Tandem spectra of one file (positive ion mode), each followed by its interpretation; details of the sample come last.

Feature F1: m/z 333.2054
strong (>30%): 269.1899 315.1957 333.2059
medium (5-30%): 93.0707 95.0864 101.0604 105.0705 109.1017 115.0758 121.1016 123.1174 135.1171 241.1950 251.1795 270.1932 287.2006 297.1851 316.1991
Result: C20H29O4+; most likely C20H28O4 as [M+H]+. No structure assigned. (p = 0.90). RT 791 s.
Peak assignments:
93.0707 C7H9+
95.0864 C7H11+
101.0604 C5H9O2+
105.0705 C8H9+
109.1017 C8H13+
115.0758 C6H11O2+
121.1016 C9H13+
123.1174 C9H15+
135.1171 C10H15+
241.1950 C18H25+ loss of C2H4O4
251.1795 C19H23+ loss of CH6O4
269.1899 C19H25O+ loss of CH2O2 + H2O
287.2006 C19H27O2+ loss of CH2O2
297.1851 C20H25O2+ loss of 2 H2O
315.1957 C20H27O3+ loss of H2O
333.2059 C20H29O4+ (precursor)

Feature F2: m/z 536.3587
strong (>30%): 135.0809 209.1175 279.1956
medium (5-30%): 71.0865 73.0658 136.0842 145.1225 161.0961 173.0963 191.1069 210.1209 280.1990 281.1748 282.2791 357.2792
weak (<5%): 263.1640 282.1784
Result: C30H50NO7+; most likely C30H46O7 as [M+NH4]+. No structure assigned. Class: Benzene and substituted derivatives. (p = 0.99). RT 793 s.
Peak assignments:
71.0865 C5H11+
73.0658 C4H9O+
135.0809 C9H11O+
145.1225 C8H17O2+
161.0961 C11H13O+
173.0963 C12H13O+
191.1069 C12H15O2+
209.1175 C12H17O3+
279.1956 C17H27O3+
281.1748 C16H25O4+
282.2791 C18H36NO+
357.2792 C24H37O2+

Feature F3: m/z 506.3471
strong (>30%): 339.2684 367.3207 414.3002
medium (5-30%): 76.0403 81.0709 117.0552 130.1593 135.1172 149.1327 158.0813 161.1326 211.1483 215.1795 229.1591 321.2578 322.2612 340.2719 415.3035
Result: C29H48NO6+; most likely C29H47NO6 as [M+H]+. No structure assigned. Class: Steroids and steroid derivatives. (p = 0.94). RT 793 s.
Peak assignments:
76.0403 C2H6NO2+
81.0709 C6H9+
117.0552 C5H9O3+
130.1593 C8H20N+
135.1172 C10H15+
149.1327 C11H17+
158.0813 C7H12NO3+
161.1326 C12H17+
211.1483 C16H19+
215.1795 C16H23+
229.1591 C16H21O+
339.2684 C24H35O+
367.3207 C23H43O3+
414.3002 C26H40NO3+ loss of C3H8O3
Chance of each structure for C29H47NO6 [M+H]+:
CCC(=O)OC1CC2C(CCC3CC(O)CCC32C)C2CCC(C(C)CCC(=O)NCC(=O)O)C12C 0.08
CCC(=O)OC1CCC2(C)C(CCC3C2CC(O)C2(C)C(C(C)CCC(=O)NCC(=O)O)CCC32)C1 (in silico) 0.08
not listed 0.84

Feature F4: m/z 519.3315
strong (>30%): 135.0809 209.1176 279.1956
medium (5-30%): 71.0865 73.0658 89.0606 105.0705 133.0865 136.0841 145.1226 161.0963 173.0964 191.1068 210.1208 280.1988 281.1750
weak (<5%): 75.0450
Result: Ion formula C30H47O7+; adduct and structure open. Another ion of the same compound would help confirm this. (p = 0.97). RT 794 s.
Peak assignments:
71.0865 C5H11+
73.0658 C4H9O+
105.0705 C8H9+
135.0809 C9H11O+
145.1226 C8H17O2+
161.0963 C11H13O+
173.0964 C12H13O+
191.1068 C12H15O2+
209.1176 C12H17O3+
279.1956 C17H27O3+
281.1750 C16H25O4+

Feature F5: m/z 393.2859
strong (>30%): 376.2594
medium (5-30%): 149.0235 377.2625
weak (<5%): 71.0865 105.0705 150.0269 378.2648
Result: Ion formula probably C21H37N4O3+. (p = 0.64). RT 795 s.
Peak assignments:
105.0705 C8H9+
149.0235 C8H5O3+
376.2594 C21H34N3O3+ loss of NH3
Chance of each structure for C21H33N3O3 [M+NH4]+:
CC(C)(C)C(=O)Nc1cc(NC(=O)C(C)(C)C)cc(NC(=O)C(C)(C)C)c1 0.25
not listed 0.75

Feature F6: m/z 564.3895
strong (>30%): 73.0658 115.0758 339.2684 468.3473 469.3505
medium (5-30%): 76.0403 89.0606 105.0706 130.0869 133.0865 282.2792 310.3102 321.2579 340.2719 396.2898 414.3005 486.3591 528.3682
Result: C32H54NO7+; most likely C32H53NO7 as [M+H]+. No structure assigned. Class: Steroids and steroid derivatives. (p = 0.95). RT 796 s.
Peak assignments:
73.0658 C4H9O+
76.0403 C2H6NO2+
105.0706 C8H9+
115.0758 C6H11O2+
130.0869 C6H12NO2+
282.2792 C18H36NO+
310.3102 C20H40NO+
339.2684 C24H35O+
414.3005 C26H40NO3+
468.3473 C30H46NO3+ loss of C2H8O4
486.3591 C30H48NO4+ loss of C2H6O3
528.3682 C32H50NO5+ loss of 2 H2O

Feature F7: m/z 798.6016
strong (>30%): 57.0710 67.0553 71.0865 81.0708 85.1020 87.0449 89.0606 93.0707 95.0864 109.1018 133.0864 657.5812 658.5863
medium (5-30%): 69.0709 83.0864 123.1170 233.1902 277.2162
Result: Ion formula C45H85NO8P+; adduct and structure open. Class: Glycerophospholipids. (p = 0.99). RT 797 s.
Peak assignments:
57.0710 C4H9+
67.0553 C5H7+
69.0709 C5H9+
71.0865 C5H11+
81.0708 C6H9+
83.0864 C6H11+
85.1020 C6H13+
87.0449 C4H7O2+
93.0707 C7H9+
95.0864 C7H11+
109.1018 C8H13+
123.1170 C9H15+
233.1902 C16H25O+
277.2162 C18H29O2+
657.5812 C43H77O4+

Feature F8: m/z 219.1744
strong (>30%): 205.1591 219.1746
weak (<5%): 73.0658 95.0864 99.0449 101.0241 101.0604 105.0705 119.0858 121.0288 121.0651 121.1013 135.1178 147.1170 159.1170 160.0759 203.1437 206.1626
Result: Ion formula C15H23O+; adduct and structure open. (p = 1.00). RT 798 s.
Peak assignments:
73.0658 C4H9O+
121.0651 C8H9O+ loss of C7H14
159.1170 C12H15+ loss of C3H8O
203.1437 C14H19O+ loss of CH4
205.1591 C14H21O+ loss of CH2
219.1746 C15H23O+ (precursor)
Chance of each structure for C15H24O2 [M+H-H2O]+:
2,6-di-tert-butyl-4-methoxyphenol, COc1cc(C(C)(C)C)c(O)c(C(C)(C)C)c1 0.12
3,5-Di-tert-butyl-4-hydroxybenzyl alcohol, CC(C)(C)c1cc(CO)cc(C(C)(C)C)c1O 0.10
not listed 0.78

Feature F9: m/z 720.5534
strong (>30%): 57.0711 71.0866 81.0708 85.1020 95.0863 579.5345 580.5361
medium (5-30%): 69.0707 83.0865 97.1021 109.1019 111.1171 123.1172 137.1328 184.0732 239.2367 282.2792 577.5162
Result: Ion formula C39H79NO8P+; adduct and structure open. Class: Glycerophospholipids. (p = 1.00). RT 799 s.
Peak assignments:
69.0707 C5H9+
71.0866 C5H11+
81.0708 C6H9+
83.0865 C6H11+
85.1020 C6H13+
95.0863 C7H11+
97.1021 C7H13+
109.1019 C8H13+
111.1171 C8H15+
123.1172 C9H15+
137.1328 C10H17+
184.0732 C5H15NO4P+
239.2367 C16H31O+
282.2792 C18H36NO+
579.5345 C37H71O4+

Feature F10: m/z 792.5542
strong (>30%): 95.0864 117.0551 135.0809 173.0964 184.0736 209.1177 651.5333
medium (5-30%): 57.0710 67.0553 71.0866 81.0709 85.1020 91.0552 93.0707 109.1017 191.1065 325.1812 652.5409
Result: Ion formula C45H79NO8P+; adduct and structure open. Class: Glycerophospholipids. (p = 0.93). RT 799 s.
Peak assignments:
57.0710 C4H9+
67.0553 C5H7+
71.0866 C5H11+
81.0709 C6H9+
85.1020 C6H13+
91.0552 C7H7+
93.0707 C7H9+
95.0864 C7H11+
109.1017 C8H13+
117.0551 C5H9O3+
135.0809 C9H11O+
173.0964 C12H13O+
184.0736 C5H15NO4P+
191.1065 C12H15O2+
209.1177 C12H17O3+
325.1812 C21H25O3+

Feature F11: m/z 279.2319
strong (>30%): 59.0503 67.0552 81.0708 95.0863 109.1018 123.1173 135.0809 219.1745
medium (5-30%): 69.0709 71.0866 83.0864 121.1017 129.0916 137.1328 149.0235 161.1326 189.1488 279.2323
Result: Ion formula C18H31O2+; adduct and structure open. (p = 1.00). RT 802 s.
Peak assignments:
59.0503 C3H7O+
67.0552 C5H7+
69.0709 C5H9+
71.0866 C5H11+
81.0708 C6H9+
83.0864 C6H11+
95.0863 C7H11+
109.1018 C8H13+
121.1017 C9H13+
123.1173 C9H15+
129.0916 C7H13O2+
135.0809 C9H11O+
137.1328 C10H17+
161.1326 C12H17+
219.1745 C15H23O+ loss of C3H8O
279.2323 C18H31O2+ (precursor)

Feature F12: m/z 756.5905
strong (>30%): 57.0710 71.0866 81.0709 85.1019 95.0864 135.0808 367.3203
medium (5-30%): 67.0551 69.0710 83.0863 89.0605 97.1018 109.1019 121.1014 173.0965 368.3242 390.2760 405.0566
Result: C43H83NO7P+; most likely C43H82NO7P as [M+H]+. No structure assigned. Class: Glycerophospholipids. (p = 0.97). RT 805 s.
Peak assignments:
57.0710 C4H9+
67.0551 C5H7+
69.0710 C5H9+
71.0866 C5H11+
81.0709 C6H9+
83.0863 C6H11+
85.1019 C6H13+
95.0864 C7H11+
97.1018 C7H13+
109.1019 C8H13+
121.1014 C9H13+
135.0808 C9H11O+
173.0965 C12H13O+
367.3203 C23H43O3+
390.2760 C20H41NO4P+

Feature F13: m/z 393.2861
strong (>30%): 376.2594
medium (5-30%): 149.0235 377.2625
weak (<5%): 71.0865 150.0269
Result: Ion formula probably C21H37N4O3+. (p = 0.64). RT 806 s.
Peak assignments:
149.0235 C8H5O3+
376.2594 C21H34N3O3+ loss of NH3
Chance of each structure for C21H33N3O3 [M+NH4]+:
CC(C)(C)C(=O)Nc1cc(NC(=O)C(C)(C)C)cc(NC(=O)C(C)(C)C)c1 0.25
not listed 0.75

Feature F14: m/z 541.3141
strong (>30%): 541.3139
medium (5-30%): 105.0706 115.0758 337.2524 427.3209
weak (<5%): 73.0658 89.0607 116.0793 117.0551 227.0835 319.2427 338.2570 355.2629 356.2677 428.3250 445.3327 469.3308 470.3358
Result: C30H46NaO7+; most likely C30H46O7 as [M+Na]+. No structure assigned. Class: Benzene and substituted derivatives. Another ion of the same compound would help confirm this. (p = 0.92). RT 808 s.
Peak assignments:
73.0658 C4H9O+
105.0706 C8H9+
115.0758 C6H11O2+
117.0551 C5H9O3+
319.2427 C24H31+
445.3327 C28H45O4+ loss of C2HNaO3
541.3139 C30H46NaO7+ (precursor)

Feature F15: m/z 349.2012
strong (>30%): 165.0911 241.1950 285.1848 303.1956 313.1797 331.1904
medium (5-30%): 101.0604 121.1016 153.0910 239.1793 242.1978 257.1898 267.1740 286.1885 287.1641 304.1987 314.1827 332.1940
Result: C20H29O5+; most likely C20H28O5 as [M+H]+. No structure assigned. (p = 0.93). RT 808 s.
Peak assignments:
101.0604 C5H9O2+
121.1016 C9H13+
153.0910 C9H13O2+
165.0911 C10H13O2+
239.1793 C18H23+
241.1950 C18H25+
257.1898 C18H25O+ loss of C2H4O4
267.1740 C19H23O+ loss of CH6O4
285.1848 C19H25O2+ loss of CH2O2 + H2O
287.1641 C18H23O3+ loss of C2H6O2
303.1956 C19H27O3+ loss of CH2O2
313.1797 C20H25O3+ loss of 2 H2O
331.1904 C20H27O4+ loss of H2O
Chance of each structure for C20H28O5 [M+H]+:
Gibberellin A53, C=C1CC23CC1(O)CCC2C1(C)CCCC(C)(C(=O)O)C1C3C(=O)O 0.09
C=C1CC23CC1CCC2C1(CO)CCCC(C)(C(=O)O)C1C3C(=O)O 0.07
C=C1CC2(C=O)CC1CCC2C1(C)CCCC(C)(C(=O)O)C1C(=O)O 0.03
not listed 0.81

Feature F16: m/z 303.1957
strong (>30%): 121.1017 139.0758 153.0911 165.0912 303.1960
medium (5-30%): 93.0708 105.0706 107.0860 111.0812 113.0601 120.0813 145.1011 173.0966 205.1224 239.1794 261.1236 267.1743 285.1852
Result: Level 4: C19H27O3+. May be an in-source fragment of F15. RT 808 s.
Peak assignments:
93.0708 C7H9+
105.0706 C8H9+
107.0860 C8H11+
111.0812 C7H11O+
113.0601 C6H9O2+
121.1017 C9H13+
139.0758 C8H11O2+
145.1011 C11H13+
153.0911 C9H13O2+
165.0912 C10H13O2+
173.0966 C12H13O+
205.1224 C13H17O2+ loss of C6H10O
239.1794 C18H23+ loss of CH2O2 + H2O
267.1743 C19H23O+ loss of 2 H2O
285.1852 C19H25O2+ loss of H2O
303.1960 C19H27O3+ (precursor)

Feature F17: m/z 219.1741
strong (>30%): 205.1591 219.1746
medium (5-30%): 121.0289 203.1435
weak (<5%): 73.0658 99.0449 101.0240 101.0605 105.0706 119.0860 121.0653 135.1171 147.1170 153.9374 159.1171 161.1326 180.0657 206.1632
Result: Ion formula C15H23O+; adduct and structure open. (p = 1.00). RT 809 s.
Peak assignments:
73.0658 C4H9O+
121.0653 C8H9O+ loss of C7H14
135.1171 C10H15+ loss of C5H8O
147.1170 C11H15+ loss of C4H8O
159.1171 C12H15+ loss of C3H8O
203.1435 C14H19O+ loss of CH4
205.1591 C14H21O+ loss of CH2
219.1746 C15H23O+ (precursor)
Chance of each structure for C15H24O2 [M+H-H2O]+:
2,6-di-tert-butyl-4-methoxyphenol, COc1cc(C(C)(C)C)c(O)c(C(C)(C)C)c1 0.12
3,5-Di-tert-butyl-4-hydroxybenzyl alcohol, CC(C)(C)c1cc(CO)cc(C(C)(C)C)c1O 0.10
not listed 0.78

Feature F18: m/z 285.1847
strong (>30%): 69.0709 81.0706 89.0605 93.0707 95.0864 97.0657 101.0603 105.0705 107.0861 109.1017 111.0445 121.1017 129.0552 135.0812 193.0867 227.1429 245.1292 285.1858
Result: Ion formula C19H25O2+; adduct and structure open. (p = 0.99). RT 810 s.
Peak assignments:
69.0709 C5H9+
81.0706 C6H9+
93.0707 C7H9+
95.0864 C7H11+
97.0657 C6H9O+
101.0603 C5H9O2+
105.0705 C8H9+
107.0861 C8H11+
109.1017 C8H13+
111.0445 C6H7O2+
121.1017 C9H13+
135.0812 C9H11O+
227.1429 C16H19O+ loss of C3H6O
285.1858 C19H25O2+ (precursor)

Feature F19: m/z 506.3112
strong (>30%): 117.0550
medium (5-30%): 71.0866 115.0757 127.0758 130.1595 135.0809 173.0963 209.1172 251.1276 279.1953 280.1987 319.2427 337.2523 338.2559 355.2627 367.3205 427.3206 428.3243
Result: C28H44NO7+; most likely C28H40O7 as [M+NH4]+. No structure assigned. (p = 0.94). RT 811 s.
Peak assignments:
71.0866 C5H11+
115.0757 C6H11O2+
117.0550 C5H9O3+
127.0758 C7H11O2+
135.0809 C9H11O+
173.0963 C12H13O+
209.1172 C12H17O3+
251.1276 C14H19O4+
279.1953 C17H27O3+
337.2523 C24H33O+
355.2627 C24H35O2+

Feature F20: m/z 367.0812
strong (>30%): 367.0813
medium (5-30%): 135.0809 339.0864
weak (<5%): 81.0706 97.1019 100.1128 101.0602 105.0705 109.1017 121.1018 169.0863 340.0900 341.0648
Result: Ion formula probably C20H15O7+. (p = 0.69). RT 813 s.
Peak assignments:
105.0705 C8H9+
339.0864 C19H15O6+ loss of CO
341.0648 C18H13O7+ loss of C2H2
367.0813 C20H15O7+ (precursor)

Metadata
Organism or sample type: Fusarium fujikuroi
Mass spectrometer: Q Exactive
Study design: Fusarium fujikuroi was grown in high- or low-nitrogen ICI medium, with or without conditioned medium from Ralstonia solanacearum GMI1000 or its ralsolamycin-deficient ΔrmyA mutant. The study asks how the bacterial lipopeptide ralsolamycin changes fungal secondary metabolite production.
Material: culture extract
Medium: low-nitrogen ICI medium (6 mM NH4NO3)
Treatment: conditioned medium of R. solanacearum GMI1000 (ralsolamycin producer)
Dataset: Fusarium
Repository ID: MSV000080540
